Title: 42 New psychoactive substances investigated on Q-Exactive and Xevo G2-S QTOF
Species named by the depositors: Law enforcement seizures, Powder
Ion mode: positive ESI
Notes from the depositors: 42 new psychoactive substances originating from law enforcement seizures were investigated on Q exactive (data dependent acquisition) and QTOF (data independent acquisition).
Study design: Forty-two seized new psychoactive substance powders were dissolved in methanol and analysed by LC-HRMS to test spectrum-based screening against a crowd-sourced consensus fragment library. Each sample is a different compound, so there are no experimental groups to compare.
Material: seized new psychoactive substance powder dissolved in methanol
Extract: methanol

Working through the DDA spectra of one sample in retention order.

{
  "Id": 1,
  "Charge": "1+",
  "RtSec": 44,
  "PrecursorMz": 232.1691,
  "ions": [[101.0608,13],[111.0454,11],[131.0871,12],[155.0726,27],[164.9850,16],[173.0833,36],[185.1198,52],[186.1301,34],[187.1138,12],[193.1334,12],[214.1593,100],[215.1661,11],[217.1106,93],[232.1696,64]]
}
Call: Ion C15H22NO+, likely [M+H]+ of C15H21NO; structure open. Confidence 0.96.
Peak formulas, by exact mass: 131.0871 C10H11+ loss of C5H11NO | 186.1301 C13H16N+ loss of C2H6O | 187.1138 C13H15O+ loss of C2H7N | 214.1593 C15H20N+ loss of H2O | 232.1696 C15H22NO+ (precursor)
Candidates for C15H21NO [M+H]+, with the chance of each: Indanyl-N-ethylbuphedrone, CCNC(CC)C(=O)c1ccc2c(c1)CCC2: 0.46 | none of these: 0.54

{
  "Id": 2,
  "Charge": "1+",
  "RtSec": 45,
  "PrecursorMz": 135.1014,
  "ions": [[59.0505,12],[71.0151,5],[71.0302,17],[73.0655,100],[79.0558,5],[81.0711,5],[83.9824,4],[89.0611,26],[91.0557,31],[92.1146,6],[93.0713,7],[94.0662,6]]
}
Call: Ion C6H15O3+, likely [M+H]+ of C6H14O3; structure open. Confidence 0.96.
Peak formulas, by exact mass: 59.0505 C3H7O+ loss of C3H8O2 | 73.0655 C4H9O+ loss of C2H6O2 | 81.0711 C6H9+ loss of 3 H2O | 89.0611 C4H9O2+ loss of C2H6O
Candidates for C6H14O3 [M+H]+, with the chance of each: 2-(2-Ethoxyethoxy)ethanol, CCOCCOCCO: 0.34 | Diglyme, COCCOCCOC: 0.06 | none of these: 0.60

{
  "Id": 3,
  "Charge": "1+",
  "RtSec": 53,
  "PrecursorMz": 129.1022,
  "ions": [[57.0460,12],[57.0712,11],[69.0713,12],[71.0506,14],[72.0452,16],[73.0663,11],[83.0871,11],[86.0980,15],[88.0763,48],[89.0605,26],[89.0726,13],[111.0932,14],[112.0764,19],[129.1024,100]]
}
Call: Ion formula C6H13N2O+; adduct and structure open. Confidence 1.00.
Peak formulas, by exact mass: 57.0460 C2H5N2+ loss of C4H8O | 57.0712 C4H9+ loss of C2H4N2O | 69.0713 C5H9+ loss of CH4N2O | 71.0506 C4H7O+ loss of C2H6N2 | 72.0452 C3H6NO+ loss of C3H7N | 73.0663 C4H9O+ loss of C2H4N2 | 86.0980 C5H12N+ loss of HNCO | 88.0763 C4H10NO+ loss of C2H3N | 89.0726 C3H9N2O+ loss of C3H4 | 111.0932 C6H11N2+ loss of H2O | 112.0764 C6H10NO+ loss of NH3 | 129.1024 C6H13N2O+ (precursor)

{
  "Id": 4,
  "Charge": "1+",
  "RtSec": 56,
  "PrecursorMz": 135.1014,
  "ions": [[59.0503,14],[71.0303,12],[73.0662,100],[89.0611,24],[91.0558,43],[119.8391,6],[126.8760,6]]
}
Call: Ion C6H15O3+, likely [M+H]+ of C6H14O3; structure open. Likely class: Organooxygen compounds. Confidence 0.97.
Peak formulas, by exact mass: 59.0503 C3H7O+ loss of C3H8O2 | 73.0662 C4H9O+ loss of C2H6O2 | 89.0611 C4H9O2+ loss of C2H6O
Candidates for C6H14O3 [M+H]+, with the chance of each: 2-(2-Ethoxyethoxy)ethanol, CCOCCOCCO: 0.34 | Diglyme, COCCOCCOC: 0.06 | none of these: 0.60

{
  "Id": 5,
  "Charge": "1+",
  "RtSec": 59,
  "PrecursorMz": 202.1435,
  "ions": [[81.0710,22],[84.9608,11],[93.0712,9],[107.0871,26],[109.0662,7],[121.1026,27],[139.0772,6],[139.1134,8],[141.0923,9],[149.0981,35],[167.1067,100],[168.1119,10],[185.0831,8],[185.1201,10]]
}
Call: Ion C10H20NO3+, likely [M+NH4]+ of C10H16O3; structure open. Confidence 0.96.
Peak formulas, by exact mass: 81.0710 C6H9+ loss of C4H11NO3 | 93.0712 C7H9+ loss of C3H11NO3 | 107.0871 C8H11+ loss of C2H9NO3 | 109.0662 C7H9O+ loss of C3H11NO2 | 121.1026 C9H13+ loss of CH7NO3 | 139.0772 C8H11O2+ loss of C2H9NO | 139.1134 C9H15O+ loss of CH5NO2 | 141.0923 C8H13O2+ loss of C2H7NO | 149.0981 C10H13O+ loss of 2 H2O + NH3 | 167.1067 C10H15O2+ loss of H2O + NH3
Candidates for C10H16O3 [M+NH4]+, with the chance of each: CC(=O)CCCCC1CCC(=O)O1 (in silico): 0.17 | CC(=O)CCC1CC(=O)OC1(C)C: 0.03 | 6,6-dimethyl-5-(2-oxopropyl)oxan-2-one, CC(=O)CC1CCC(=O)OC1(C)C: 0.03 | none of these: 0.77

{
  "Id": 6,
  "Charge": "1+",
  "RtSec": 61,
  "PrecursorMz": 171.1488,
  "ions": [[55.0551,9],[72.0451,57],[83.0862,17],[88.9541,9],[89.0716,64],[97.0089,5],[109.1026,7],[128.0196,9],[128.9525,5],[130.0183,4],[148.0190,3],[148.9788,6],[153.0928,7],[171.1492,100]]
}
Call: Ion C9H19N2O+, likely [M+H]+ of C9H18N2O; structure open. Confidence 0.90.
Peak formulas, by exact mass: 55.0551 C4H7+ loss of C5H12N2O | 72.0451 C3H6NO+ loss of C6H13N | 83.0862 C6H11+ loss of C3H8N2O | 89.0716 C3H9N2O+ loss of C6H10 | 109.1026 C8H13+ loss of CH6N2O | 171.1492 C9H19N2O+ (precursor)
Candidates for C9H18N2O [M+H]+, with the chance of each: 3-Cyclohexyl-1,1-dimethylurea, CN(C)C(=O)NC1CCCCC1: 0.49 | none of these: 0.51

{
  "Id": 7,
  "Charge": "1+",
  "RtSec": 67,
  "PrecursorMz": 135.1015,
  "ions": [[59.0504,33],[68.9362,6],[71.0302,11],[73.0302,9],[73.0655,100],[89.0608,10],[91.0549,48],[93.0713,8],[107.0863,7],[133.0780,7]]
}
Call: Ion C6H15O3+, likely [M+H]+ of C6H14O3; structure open. Confidence 0.97.
Peak formulas, by exact mass: 59.0504 C3H7O+ loss of C3H8O2 | 73.0302 C3H5O2+ loss of C3H10O | 73.0655 C4H9O+ loss of C2H6O2 | 89.0608 C4H9O2+ loss of C2H6O
Candidates for C6H14O3 [M+H]+, with the chance of each: 2-(2-Ethoxyethoxy)ethanol, CCOCCOCCO: 0.34 | Diglyme, COCCOCCOC: 0.06 | none of these: 0.60

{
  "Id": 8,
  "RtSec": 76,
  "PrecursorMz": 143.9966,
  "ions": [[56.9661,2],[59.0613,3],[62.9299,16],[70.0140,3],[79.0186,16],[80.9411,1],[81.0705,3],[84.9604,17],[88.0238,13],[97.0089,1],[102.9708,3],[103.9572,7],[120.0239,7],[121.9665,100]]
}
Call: Unassigned.

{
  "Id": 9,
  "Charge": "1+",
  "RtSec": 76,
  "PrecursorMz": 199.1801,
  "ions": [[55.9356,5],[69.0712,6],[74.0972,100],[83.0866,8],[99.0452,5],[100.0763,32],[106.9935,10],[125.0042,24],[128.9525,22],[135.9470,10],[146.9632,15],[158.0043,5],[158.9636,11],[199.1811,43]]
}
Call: Ion C11H23N2O+, likely [M+H]+ of C11H22N2O; structure open. Confidence 0.94.
Peak formulas, by exact mass: 69.0712 C5H9+ loss of C6H14N2O | 74.0972 C4H12N+ loss of C7H11NO | 83.0866 C6H11+ loss of C5H12N2O | 100.0763 C5H10NO+ loss of C6H13N | 199.1811 C11H23N2O+ (precursor)
Candidates for C11H22N2O [M+H]+, with the chance of each: 3-cyclohexyl-1,1-diethylurea, CCN(CC)C(=O)NC1CCCCC1: 0.45 | none of these: 0.55

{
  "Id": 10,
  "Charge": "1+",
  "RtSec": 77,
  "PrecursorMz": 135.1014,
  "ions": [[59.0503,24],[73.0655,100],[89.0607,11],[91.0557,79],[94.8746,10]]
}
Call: Ion C6H15O3+, likely [M+H]+ of C6H14O3; structure open. Confidence 0.98.
Peak formulas, by exact mass: 59.0503 C3H7O+ loss of C3H8O2 | 73.0655 C4H9O+ loss of C2H6O2 | 89.0607 C4H9O2+ loss of C2H6O
Candidates for C6H14O3 [M+H]+, with the chance of each: 2-(2-Ethoxyethoxy)ethanol, CCOCCOCCO: 0.34 | Diglyme, COCCOCCOC: 0.06 | none of these: 0.60

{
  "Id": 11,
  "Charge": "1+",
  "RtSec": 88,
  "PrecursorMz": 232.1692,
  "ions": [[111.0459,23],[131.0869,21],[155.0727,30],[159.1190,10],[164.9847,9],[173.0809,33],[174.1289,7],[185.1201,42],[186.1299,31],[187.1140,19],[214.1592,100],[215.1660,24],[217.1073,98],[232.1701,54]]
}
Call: Ion C15H22NO+, likely [M+H]+ of C15H21NO; structure open. Confidence 0.97.
Peak formulas, by exact mass: 131.0869 C10H11+ loss of C5H11NO | 159.1190 C12H15+ loss of C3H7NO | 174.1289 C12H16N+ loss of C3H6O | 186.1299 C13H16N+ loss of C2H6O | 187.1140 C13H15O+ loss of C2H7N | 214.1592 C15H20N+ loss of H2O | 232.1701 C15H22NO+ (precursor)
Candidates for C15H21NO [M+H]+, with the chance of each: Indanyl-N-ethylbuphedrone, CCNC(CC)C(=O)c1ccc2c(c1)CCC2: 0.46 | none of these: 0.54

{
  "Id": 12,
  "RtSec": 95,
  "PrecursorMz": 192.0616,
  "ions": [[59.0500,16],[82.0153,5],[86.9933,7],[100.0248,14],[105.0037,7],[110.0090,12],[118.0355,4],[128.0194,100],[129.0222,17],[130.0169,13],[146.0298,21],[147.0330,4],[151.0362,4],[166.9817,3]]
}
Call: Unknown.

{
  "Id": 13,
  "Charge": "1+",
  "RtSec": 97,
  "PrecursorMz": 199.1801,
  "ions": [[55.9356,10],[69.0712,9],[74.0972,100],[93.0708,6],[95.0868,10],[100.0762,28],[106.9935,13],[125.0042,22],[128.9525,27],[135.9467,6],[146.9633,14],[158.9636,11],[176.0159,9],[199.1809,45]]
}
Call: Ion C11H23N2O+, likely [M+H]+ of C11H22N2O; structure open. Confidence 0.93.
Peak formulas, by exact mass: 69.0712 C5H9+ loss of C6H14N2O | 74.0972 C4H12N+ loss of C7H11NO | 93.0708 C7H9+ loss of C4H14N2O | 95.0868 C7H11+ loss of C4H12N2O | 100.0762 C5H10NO+ loss of C6H13N | 199.1809 C11H23N2O+ (precursor)
Candidates for C11H22N2O [M+H]+, with the chance of each: 3-cyclohexyl-1,1-diethylurea, CCN(CC)C(=O)NC1CCCCC1: 0.45 | none of these: 0.55

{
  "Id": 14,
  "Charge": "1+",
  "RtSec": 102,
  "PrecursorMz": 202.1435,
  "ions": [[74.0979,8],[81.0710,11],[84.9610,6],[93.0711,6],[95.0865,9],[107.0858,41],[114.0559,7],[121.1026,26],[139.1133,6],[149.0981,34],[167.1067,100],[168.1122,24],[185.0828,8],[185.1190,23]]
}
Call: Ion C10H20NO3+, likely [M+NH4]+ of C10H16O3; structure open. Confidence 0.96.
Peak formulas, by exact mass: 81.0710 C6H9+ loss of C4H11NO3 | 93.0711 C7H9+ loss of C3H11NO3 | 95.0865 C7H11+ loss of C3H9NO3 | 107.0858 C8H11+ loss of C2H9NO3 | 121.1026 C9H13+ loss of CH7NO3 | 139.1133 C9H15O+ loss of CH5NO2 | 149.0981 C10H13O+ loss of 2 H2O + NH3 | 167.1067 C10H15O2+ loss of H2O + NH3 | 185.1190 C10H17O3+ loss of NH3
Candidates for C10H16O3 [M+NH4]+, with the chance of each: CC(=O)CCCCC1CCC(=O)O1 (in silico): 0.17 | CC(=O)CCC1CC(=O)OC1(C)C: 0.03 | 6,6-dimethyl-5-(2-oxopropyl)oxan-2-one, CC(=O)CC1CCC(=O)OC1(C)C: 0.03 | none of these: 0.77

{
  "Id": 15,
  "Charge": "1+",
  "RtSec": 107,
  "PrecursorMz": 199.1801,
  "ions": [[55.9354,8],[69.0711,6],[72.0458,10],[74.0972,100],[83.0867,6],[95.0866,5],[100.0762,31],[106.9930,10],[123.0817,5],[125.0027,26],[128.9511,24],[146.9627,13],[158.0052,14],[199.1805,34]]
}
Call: Ion C11H23N2O+, likely [M+H]+ of C11H22N2O; structure open. Likely class: Organic carbonic acids and derivatives. Confidence 0.94.
Peak formulas, by exact mass: 69.0711 C5H9+ loss of C6H14N2O | 72.0458 C3H6NO+ loss of C8H17N | 74.0972 C4H12N+ loss of C7H11NO | 83.0867 C6H11+ loss of C5H12N2O | 95.0866 C7H11+ loss of C4H12N2O | 100.0762 C5H10NO+ loss of C6H13N | 199.1805 C11H23N2O+ (precursor)
Candidates for C11H22N2O [M+H]+, with the chance of each: 3-cyclohexyl-1,1-diethylurea, CCN(CC)C(=O)NC1CCCCC1: 0.45 | none of these: 0.55

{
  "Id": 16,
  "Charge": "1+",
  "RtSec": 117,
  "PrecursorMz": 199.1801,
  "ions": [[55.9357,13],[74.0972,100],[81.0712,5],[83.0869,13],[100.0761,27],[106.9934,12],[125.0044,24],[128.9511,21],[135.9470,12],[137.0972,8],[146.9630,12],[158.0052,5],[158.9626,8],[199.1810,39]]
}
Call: Ion C11H23N2O+, likely [M+H]+ of C11H22N2O; structure open. Likely class: Organic carbonic acids and derivatives. Confidence 0.93.
Peak formulas, by exact mass: 74.0972 C4H12N+ loss of C7H11NO | 81.0712 C6H9+ loss of C5H14N2O | 83.0869 C6H11+ loss of C5H12N2O | 100.0761 C5H10NO+ loss of C6H13N | 199.1810 C11H23N2O+ (precursor)
Candidates for C11H22N2O [M+H]+, with the chance of each: 3-cyclohexyl-1,1-diethylurea, CCN(CC)C(=O)NC1CCCCC1: 0.45 | none of these: 0.55

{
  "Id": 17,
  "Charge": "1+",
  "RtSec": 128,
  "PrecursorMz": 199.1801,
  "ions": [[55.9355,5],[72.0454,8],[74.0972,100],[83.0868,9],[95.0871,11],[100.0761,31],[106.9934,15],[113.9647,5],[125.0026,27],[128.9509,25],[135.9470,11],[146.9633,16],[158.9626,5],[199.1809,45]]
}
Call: Ion C11H23N2O+, likely [M+H]+ of C11H22N2O; structure open. Likely class: Organic carbonic acids and derivatives. Confidence 0.94.
Peak formulas, by exact mass: 72.0454 C3H6NO+ loss of C8H17N | 74.0972 C4H12N+ loss of C7H11NO | 83.0868 C6H11+ loss of C5H12N2O | 95.0871 C7H11+ loss of C4H12N2O | 100.0761 C5H10NO+ loss of C6H13N | 199.1809 C11H23N2O+ (precursor)
Candidates for C11H22N2O [M+H]+, with the chance of each: 3-cyclohexyl-1,1-diethylurea, CCN(CC)C(=O)NC1CCCCC1: 0.45 | none of these: 0.55

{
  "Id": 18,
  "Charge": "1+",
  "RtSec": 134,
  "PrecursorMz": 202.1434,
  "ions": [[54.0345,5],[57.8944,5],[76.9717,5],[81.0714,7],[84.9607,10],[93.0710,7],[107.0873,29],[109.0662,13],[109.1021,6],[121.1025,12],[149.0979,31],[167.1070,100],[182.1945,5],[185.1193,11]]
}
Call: Ion formula C10H20NO3+; adduct and structure open. Confidence 1.00.
Peak formulas, by exact mass: 81.0714 C6H9+ loss of C4H11NO3 | 93.0710 C7H9+ loss of C3H11NO3 | 107.0873 C8H11+ loss of C2H9NO3 | 109.0662 C7H9O+ loss of C3H11NO2 | 109.1021 C8H13+ loss of C2H7NO3 | 121.1025 C9H13+ loss of CH7NO3 | 149.0979 C10H13O+ loss of 2 H2O + NH3 | 167.1070 C10H15O2+ loss of H2O + NH3 | 185.1193 C10H17O3+ loss of NH3

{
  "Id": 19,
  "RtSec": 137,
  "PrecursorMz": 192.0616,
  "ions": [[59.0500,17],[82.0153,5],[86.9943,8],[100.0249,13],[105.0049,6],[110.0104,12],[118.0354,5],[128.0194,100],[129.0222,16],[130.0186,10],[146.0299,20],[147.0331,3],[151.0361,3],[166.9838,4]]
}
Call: Unassigned.

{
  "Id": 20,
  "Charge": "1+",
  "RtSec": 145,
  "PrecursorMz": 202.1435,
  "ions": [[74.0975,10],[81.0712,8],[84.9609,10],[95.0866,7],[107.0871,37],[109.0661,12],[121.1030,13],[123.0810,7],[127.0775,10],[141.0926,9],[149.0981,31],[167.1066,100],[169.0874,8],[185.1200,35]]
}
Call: Ion C10H20NO3+, likely [M+NH4]+ of C10H16O3; structure open. Confidence 0.96.
Peak formulas, by exact mass: 81.0712 C6H9+ loss of C4H11NO3 | 95.0866 C7H11+ loss of C3H9NO3 | 107.0871 C8H11+ loss of C2H9NO3 | 109.0661 C7H9O+ loss of C3H11NO2 | 121.1030 C9H13+ loss of CH7NO3 | 123.0810 C8H11O+ loss of C2H9NO2 | 141.0926 C8H13O2+ loss of C2H7NO | 149.0981 C10H13O+ loss of 2 H2O + NH3 | 167.1066 C10H15O2+ loss of H2O + NH3
Candidates for C10H16O3 [M+NH4]+, with the chance of each: CC(=O)CCCCC1CCC(=O)O1 (in silico): 0.17 | CC(=O)CCC1CC(=O)OC1(C)C: 0.03 | 6,6-dimethyl-5-(2-oxopropyl)oxan-2-one, CC(=O)CC1CCC(=O)OC1(C)C: 0.03 | none of these: 0.77

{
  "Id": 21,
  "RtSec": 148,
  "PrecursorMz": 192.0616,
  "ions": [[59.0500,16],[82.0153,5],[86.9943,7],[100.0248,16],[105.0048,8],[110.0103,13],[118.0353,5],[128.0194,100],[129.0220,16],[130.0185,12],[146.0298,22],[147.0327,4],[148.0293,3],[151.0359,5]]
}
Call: Unassigned.

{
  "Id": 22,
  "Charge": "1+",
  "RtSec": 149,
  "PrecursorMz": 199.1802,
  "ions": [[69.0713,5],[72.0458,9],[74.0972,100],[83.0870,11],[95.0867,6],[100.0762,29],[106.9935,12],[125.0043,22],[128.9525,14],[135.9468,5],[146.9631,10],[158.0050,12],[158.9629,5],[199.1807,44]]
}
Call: Ion C11H23N2O+, likely [M+H]+ of C11H22N2O; structure open. Confidence 0.91.
Peak formulas, by exact mass: 69.0713 C5H9+ loss of C6H14N2O | 72.0458 C3H6NO+ loss of C8H17N | 74.0972 C4H12N+ loss of C7H11NO | 83.0870 C6H11+ loss of C5H12N2O | 95.0867 C7H11+ loss of C4H12N2O | 100.0762 C5H10NO+ loss of C6H13N | 199.1807 C11H23N2O+ (precursor)
Candidates for C11H22N2O [M+H]+, with the chance of each: 3-cyclohexyl-1,1-diethylurea, CCN(CC)C(=O)NC1CCCCC1: 0.36 | none of these: 0.64

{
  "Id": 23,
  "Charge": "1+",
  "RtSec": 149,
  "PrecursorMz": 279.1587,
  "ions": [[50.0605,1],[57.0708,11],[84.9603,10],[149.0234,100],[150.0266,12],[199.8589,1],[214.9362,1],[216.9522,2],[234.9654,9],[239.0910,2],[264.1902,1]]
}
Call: Ion C16H23O4+, likely [M+H]+ of C16H22O4; structure open. Confidence 1.00.
Peak formulas, by exact mass: 57.0708 C4H9+ | 149.0234 C8H5O3+ loss of C8H18O
Candidates for C16H22O4 [M+H]+, with the chance of each: Dibutyl phthalate, CCCCOC(=O)c1ccccc1C(=O)OCCCC: 0.30 | Diisobutyl phthalate, CC(C)COC(=O)c1ccccc1C(=O)OCC(C)C: 0.15 | MEHP, CCCCC(CC)COC(=O)c1ccccc1C(=O)O: 0.03 | none of these: 0.52

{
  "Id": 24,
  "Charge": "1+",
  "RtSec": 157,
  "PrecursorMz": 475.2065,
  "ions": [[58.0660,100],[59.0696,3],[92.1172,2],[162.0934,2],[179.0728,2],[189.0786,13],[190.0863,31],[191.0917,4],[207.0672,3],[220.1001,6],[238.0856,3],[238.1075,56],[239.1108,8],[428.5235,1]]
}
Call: No annotation.

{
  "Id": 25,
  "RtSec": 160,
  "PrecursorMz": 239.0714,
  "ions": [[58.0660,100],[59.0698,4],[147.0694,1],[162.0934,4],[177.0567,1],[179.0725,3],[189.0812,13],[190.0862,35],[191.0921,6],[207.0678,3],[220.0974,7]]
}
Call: No confident match or formula.

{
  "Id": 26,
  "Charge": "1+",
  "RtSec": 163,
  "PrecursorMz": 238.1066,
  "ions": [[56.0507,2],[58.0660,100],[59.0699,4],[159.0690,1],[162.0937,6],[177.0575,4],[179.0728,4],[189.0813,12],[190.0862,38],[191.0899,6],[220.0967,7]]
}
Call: Level 4: C12H15NO4 | [M+H]+.
Peak formulas, by exact mass: 58.0660 C3H8N+ loss of C9H8O4 | 190.0862 C11H12NO2+ loss of CH4O2 | 220.0967 C12H14NO3+ loss of H2O

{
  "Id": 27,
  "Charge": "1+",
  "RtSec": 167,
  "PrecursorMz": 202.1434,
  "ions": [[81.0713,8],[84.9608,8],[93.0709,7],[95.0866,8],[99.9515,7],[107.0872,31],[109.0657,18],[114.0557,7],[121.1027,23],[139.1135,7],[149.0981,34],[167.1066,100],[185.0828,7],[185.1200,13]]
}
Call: Ion C10H20NO3+, likely [M+NH4]+ of C10H16O3; structure open. Confidence 0.98.
Peak formulas, by exact mass: 81.0713 C6H9+ loss of C4H11NO3 | 93.0709 C7H9+ loss of C3H11NO3 | 95.0866 C7H11+ loss of C3H9NO3 | 107.0872 C8H11+ loss of C2H9NO3 | 109.0657 C7H9O+ loss of C3H11NO2 | 121.1027 C9H13+ loss of CH7NO3 | 139.1135 C9H15O+ loss of CH5NO2 | 149.0981 C10H13O+ loss of 2 H2O + NH3 | 167.1066 C10H15O2+ loss of H2O + NH3
Candidates for C10H16O3 [M+NH4]+, with the chance of each: CC(=O)CCCCC1CCC(=O)O1 (in silico): 0.17 | CC(=O)CCC1CC(=O)OC1(C)C: 0.03 | 6,6-dimethyl-5-(2-oxopropyl)oxan-2-one, CC(=O)CC1CCC(=O)OC1(C)C: 0.03 | none of these: 0.77

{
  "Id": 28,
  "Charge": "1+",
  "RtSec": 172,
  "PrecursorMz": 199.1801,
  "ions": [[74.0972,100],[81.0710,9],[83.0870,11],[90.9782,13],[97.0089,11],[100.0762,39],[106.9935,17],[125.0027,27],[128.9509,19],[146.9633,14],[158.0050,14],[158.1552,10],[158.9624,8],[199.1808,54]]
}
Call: Ion C11H23N2O+, likely [M+H]+ of C11H22N2O; structure open. Confidence 0.92.
Peak formulas, by exact mass: 74.0972 C4H12N+ loss of C7H11NO | 81.0710 C6H9+ loss of C5H14N2O | 83.0870 C6H11+ loss of C5H12N2O | 100.0762 C5H10NO+ loss of C6H13N | 158.1552 C9H20NO+ loss of C2H3N | 199.1808 C11H23N2O+ (precursor)
Candidates for C11H22N2O [M+H]+, with the chance of each: 3-cyclohexyl-1,1-diethylurea, CCN(CC)C(=O)NC1CCCCC1: 0.36 | none of these: 0.64

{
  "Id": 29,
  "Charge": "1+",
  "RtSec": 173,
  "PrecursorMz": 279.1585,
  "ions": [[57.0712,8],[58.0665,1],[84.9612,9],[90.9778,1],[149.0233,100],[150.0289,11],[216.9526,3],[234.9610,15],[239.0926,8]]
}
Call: Ion C16H23O4+, likely [M+H]+ of C16H22O4; structure open. Confidence 1.00.
Peak formulas, by exact mass: 57.0712 C4H9+ | 149.0233 C8H5O3+ loss of C8H18O
Candidates for C16H22O4 [M+H]+, with the chance of each: Dibutyl phthalate, CCCCOC(=O)c1ccccc1C(=O)OCCCC: 0.30 | Diisobutyl phthalate, CC(C)COC(=O)c1ccccc1C(=O)OCC(C)C: 0.15 | MEHP, CCCCC(CC)COC(=O)c1ccccc1C(=O)O: 0.03 | none of these: 0.52

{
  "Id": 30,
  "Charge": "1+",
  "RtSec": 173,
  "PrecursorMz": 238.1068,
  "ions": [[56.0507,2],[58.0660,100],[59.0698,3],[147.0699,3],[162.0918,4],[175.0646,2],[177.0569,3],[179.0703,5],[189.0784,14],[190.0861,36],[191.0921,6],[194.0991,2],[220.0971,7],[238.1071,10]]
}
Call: Formula only (level 4): C12H15NO4, [M+H]+.
Peak formulas, by exact mass: 58.0660 C3H8N+ loss of C9H8O4 | 179.0703 C10H11O3+ loss of C2H5NO | 190.0861 C11H12NO2+ loss of CH4O2 | 220.0971 C12H14NO3+ loss of H2O | 238.1071 C12H16NO4+ (precursor)
